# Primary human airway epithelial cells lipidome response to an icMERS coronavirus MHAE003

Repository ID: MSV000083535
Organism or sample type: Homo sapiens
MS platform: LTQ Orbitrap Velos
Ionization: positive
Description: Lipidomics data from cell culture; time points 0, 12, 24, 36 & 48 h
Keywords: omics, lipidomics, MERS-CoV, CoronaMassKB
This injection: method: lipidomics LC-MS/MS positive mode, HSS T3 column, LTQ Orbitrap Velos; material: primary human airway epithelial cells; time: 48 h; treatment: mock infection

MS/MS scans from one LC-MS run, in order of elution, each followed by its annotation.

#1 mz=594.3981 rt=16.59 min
[101.059,35]
[119.070,30]
[135.080,476] C9H11O+
[173.096,319] C12H13O+
[175.111,61] C12H15O+
[175.132,46] C9H19O3+
[191.106,74] C12H15O2+
[235.132,58] C14H19O3+
[253.143,165] C14H21O4+
[309.205,999] C18H29O4+
ID: C33H56NO8+; most likely C33H52O8 as [M+NH4]+. No structure assigned. Class: Benzene and substituted derivatives.
Candidates for C33H52O8 [M+NH4]+, with the chance of each: 0.21 CCCCOCCOCC(O)COc1ccc(C(C)(C)c2ccc(OCC(O)COCCOCCCC)cc2)cc1 (in silico); 0.79 not listed

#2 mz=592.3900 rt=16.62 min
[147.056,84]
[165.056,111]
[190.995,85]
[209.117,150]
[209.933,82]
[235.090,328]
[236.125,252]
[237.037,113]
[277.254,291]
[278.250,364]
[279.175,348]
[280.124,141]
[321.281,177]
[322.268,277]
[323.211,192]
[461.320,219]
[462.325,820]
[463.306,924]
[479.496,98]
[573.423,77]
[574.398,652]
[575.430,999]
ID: Unassigned.

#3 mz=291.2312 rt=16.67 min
[95.085,35] C7H11+
[109.101,61] C8H13+
[113.059,27] C6H9O2+
[123.116,37] C9H15+
[135.080,72] C9H11O+
[135.116,34] C10H15+
[149.059,41] C9H9O2+
[165.091,68] C10H13O2+
[190.109,32]
[199.148,63]
[207.136,162] C13H19O2+
[215.179,29] C16H23+
[217.158,35] C15H21O+
[231.210,34] C17H27+
[234.123,46]
[245.189,31] C17H25O+
[245.225,49] C18H29+
[255.210,207] C19H27+
[272.200,37]
[273.185,93]
[273.221,278] C19H29O+
[291.231,999] C19H31O2+ (precursor)
ID: Composition C19H31O2+; not identified further.

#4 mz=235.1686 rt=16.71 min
[95.085,33] C7H11+
[109.101,13] C8H13+
[119.049,19] C8H7O+
[123.044,13] C7H7O2+
[123.117,13] C9H15+
[133.065,9] C9H9O+
[135.080,34] C9H11O+
[137.059,41] C8H9O2+
[147.080,116] C10H11O+
[149.059,14] C9H9O2+
[149.096,10] C10H13O+
[151.075,122] C9H11O2+
[151.148,8] C11H19+
[161.096,41] C11H13O+
[165.091,179] C10H13O2+
[175.112,13] C12H15O+
[179.106,28] C11H15O2+
[189.127,9] C13H17O+
[193.122,13] C12H17O2+
[207.138,9] C13H19O2+
[217.158,26] C15H21O+
[235.169,999] C15H23O2+ (precursor)
ID: C15H23O2+; most likely C15H22O2 as [M+H]+. No structure assigned. Class: Organooxygen compounds.

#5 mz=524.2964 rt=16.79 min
[106.050,113] C3H8NO3+
[109.101,31]
[167.979,33]
[184.073,43] C5H15NO4P+
[265.252,41] C18H33O+
[339.288,999] C21H39O3+
[413.205,104] C21H34O6P+
[478.229,63]
ID: C24H47NO9P+; most likely C24H46NO9P as [M+H]+. No structure assigned. Class: Glycerophospholipids.

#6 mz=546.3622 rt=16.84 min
[103.039,999] C4H7O3+
[121.065,140] C8H9O+
[133.086,52] C6H13O3+
[147.065,83] C6H11O4+
[147.080,53] C10H11O+
[165.091,189] C10H13O2+
[207.998,44]
[209.117,73] C12H17O3+
[233.190,151] C16H25O+
[235.117,55] C10H19O6+
[277.216,264] C18H29O2+
[417.211,35]
[546.362,40] C28H52NO9+ (precursor)
ID: C28H52NO9+; most likely C28H48O9 as [M+NH4]+. No structure assigned. Class: Benzene and substituted derivatives.
Candidates for C28H48O9 [M+NH4]+, with the chance of each: 0.21 CC(C)(C)CC(C)(C)c1ccc(OCCOCCOCCOCCOCCOCCOCC(=O)O)cc1 (in silico); 0.79 not listed

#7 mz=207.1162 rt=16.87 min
[91.054,999] C7H7+
[129.070,487] C10H9+
[207.116,563] C16H15+ (precursor)
ID: Tentative composition C16H15+.

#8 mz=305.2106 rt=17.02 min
[95.085,48] C7H11+
[99.044,190] C5H7O2+
[107.085,39]
[109.065,70] C7H9O+
[109.101,47] C8H13+
[113.059,133] C6H9O2+
[115.075,35]
[121.101,97] C9H13+
[123.080,74] C8H11O+
[123.117,999] C9H15+
[125.096,38]
[127.075,603] C7H11O2+
[137.132,103] C10H17+
[147.116,68] C11H15+
[149.059,362] C9H9O2+
[165.127,216] C11H17O+
[183.137,358] C11H19O2+
[212.236,34]
[263.046,42]
[287.200,137] C19H27O2+
[287.236,96]
[305.210,416] C19H29O3+ (precursor)
ID: Composition C19H29O3+; not identified further.
